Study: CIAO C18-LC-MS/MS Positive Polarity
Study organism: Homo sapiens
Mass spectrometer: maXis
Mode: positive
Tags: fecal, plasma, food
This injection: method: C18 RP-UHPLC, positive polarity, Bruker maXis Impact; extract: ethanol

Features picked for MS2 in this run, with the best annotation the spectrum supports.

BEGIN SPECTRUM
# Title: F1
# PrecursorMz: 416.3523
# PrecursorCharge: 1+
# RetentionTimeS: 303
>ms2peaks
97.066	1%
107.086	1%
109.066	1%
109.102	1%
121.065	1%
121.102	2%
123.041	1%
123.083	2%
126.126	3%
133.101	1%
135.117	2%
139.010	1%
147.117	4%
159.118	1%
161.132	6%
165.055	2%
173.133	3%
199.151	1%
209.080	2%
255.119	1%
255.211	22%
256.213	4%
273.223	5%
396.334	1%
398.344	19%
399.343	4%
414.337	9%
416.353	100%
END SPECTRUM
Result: Tentative: Tomatidine (C27H45NO2, [M+H]+), CC12CCC(O)CC1CCC1C2CCC2(C)C1CC1OC3(CCC(C)CN3)C(C)C12, or a close isomer. Belongs to Steroids and steroid derivatives.
Annotated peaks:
133.101 = C10H13+
135.117 = C10H15+
147.117 = C11H15+
159.118 = C12H15+
173.133 = C13H17+
255.211 = C19H27+
273.223 = C19H29O+
398.344 = C27H44NO+ (loss of H2O)
416.353 = precursor

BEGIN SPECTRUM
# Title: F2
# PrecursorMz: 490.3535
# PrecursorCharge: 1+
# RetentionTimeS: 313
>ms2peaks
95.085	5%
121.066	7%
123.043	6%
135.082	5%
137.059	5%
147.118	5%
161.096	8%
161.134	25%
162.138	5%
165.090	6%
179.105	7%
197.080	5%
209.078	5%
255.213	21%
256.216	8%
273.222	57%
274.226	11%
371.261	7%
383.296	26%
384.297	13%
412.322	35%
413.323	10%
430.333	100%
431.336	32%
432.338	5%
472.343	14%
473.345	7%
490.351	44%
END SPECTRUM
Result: Ion C29H48NO5+, likely [M+H]+ of C29H47NO5; structure open. Likely class: Steroids and steroid derivatives.
Structure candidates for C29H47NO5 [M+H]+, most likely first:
CC(=O)OC1CC(CO)CNC12OC1CC3C4CCC5CC(O)CCC5(C)C4CCC3(C)C1C2C (in silico) (15%)
CC(=O)OC1CCC2(C)C(CCC3C2CCC2(C)C3CC3OC4(NCC(CO)CC4O)C(C)C32)C1 (in silico) (3%)
not listed (82%)
Annotated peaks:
95.085 = C7H11+
121.066 = C8H9O+
135.082 = C9H11O+
147.118 = C11H15+
161.096 = C11H13O+
161.134 = C12H17+
255.213 = C19H27+
273.222 = C19H29O+
371.261 = C24H35O3+
383.296 = C26H39O2+
412.322 = C27H42NO2+ (loss of C2H6O3)
430.333 = C27H44NO3+ (loss of C2H4O2)
472.343 = C29H46NO4+ (loss of H2O)
490.351 = precursor

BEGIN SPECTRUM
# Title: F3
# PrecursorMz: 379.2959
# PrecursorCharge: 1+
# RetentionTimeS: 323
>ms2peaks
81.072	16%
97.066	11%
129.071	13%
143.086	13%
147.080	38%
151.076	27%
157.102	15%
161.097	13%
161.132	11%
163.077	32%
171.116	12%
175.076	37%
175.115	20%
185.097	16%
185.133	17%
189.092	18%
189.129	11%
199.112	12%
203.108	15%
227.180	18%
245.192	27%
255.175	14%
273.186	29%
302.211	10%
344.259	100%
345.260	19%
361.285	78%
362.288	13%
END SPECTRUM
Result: Ion formula probably C22H39N2O3+.
Annotated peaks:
97.066 = C6H9O+
129.071 = C10H9+
143.086 = C11H11+
147.080 = C10H11O+
151.076 = C9H11O2+
157.102 = C12H13+
161.097 = C11H13O+
161.132 = C12H17+
163.077 = C10H11O2+
175.076 = C11H11O2+
185.097 = C13H13O+
185.133 = C14H17+
189.092 = C12H13O2+
189.129 = C13H17O+
199.112 = C14H15O+
203.108 = C13H15O2+
245.192 = C17H25O+
302.211 = C19H28NO2+ (loss of C3H11NO)
344.259 = C22H34NO2+ (loss of H2O + NH3)
361.285 = C22H37N2O2+ (loss of H2O)
